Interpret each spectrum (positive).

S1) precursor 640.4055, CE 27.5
strong (>30%): 197.0809 [C10H13O4+] 227.0914 [C11H15O5+] 623.3783 [C34H55O10+]
medium (5-30%): 109.0654 [C7H9O+] 137.0597 [C8H9O2+] 139.0754 [C8H11O2+] 151.0746 [C9H11O2+] 153.0546 [C8H9O3+] 154.0629 167.0703 [C9H11O3+] 169.0497 [C8H9O4+] 181.0862 [C10H13O3+] 182.0574 183.0653 [C9H11O4+] 185.0444 [C8H9O5+] 195.1017 [C11H15O3+] 197.0448 [C9H9O5+] 199.0966 [C10H15O4+] 200.0678 [C9H12O5+•] 211.0965 [C11H15O4+] 212.0684 [C10H12O5+•] 213.0757 [C10H13O5+] 215.0915 [C10H15O5+] 377.2704 527.3029 559.3261 [C32H47O8+] 563.3590 [C32H51O8+] 591.3527 [C33H51O9+]
Interpretation: Best ion formula, uncertain: C34H58NO10+. (p = 0.58).

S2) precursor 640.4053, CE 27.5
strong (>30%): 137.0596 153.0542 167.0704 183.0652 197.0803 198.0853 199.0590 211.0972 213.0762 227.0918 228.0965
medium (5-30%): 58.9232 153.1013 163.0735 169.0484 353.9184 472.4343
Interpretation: No confident match or formula.

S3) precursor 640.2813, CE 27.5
strong (>30%): 149.0961 [C10H13O+]
medium (5-30%): 69.0342 [C4H5O+] 73.0291 [C3H5O2+] 85.0290 [C4H5O2+] 97.0289 [C5H5O2+] 107.0495 [C7H7O+] 115.0393 [C5H7O3+] 121.0651 [C8H9O+] 121.1015 [C9H13+] 163.1117 [C11H15O+] 245.1168 [C15H17O3+] 263.1278 [C15H19O4+] 311.1487 [C16H23O6+]
weak (<5%): 57.0344 [C3H5O+] 93.0704 [C7H9+] 127.0391 131.0855 145.0497 [C6H9O4+] 145.0645 147.0806 150.0994 161.0599 189.0912 191.1064 [C12H15O2+] 203.1063 275.1280 281.1384 293.1380 [C16H21O5+]
Interpretation: C27H46NO16+; most likely C27H42O16 as [M+NH4]+. No structure assigned. (p = 0.99).

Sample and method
Species named by the depositors: Ardisia japonica
Instrument: Q Exactive
Data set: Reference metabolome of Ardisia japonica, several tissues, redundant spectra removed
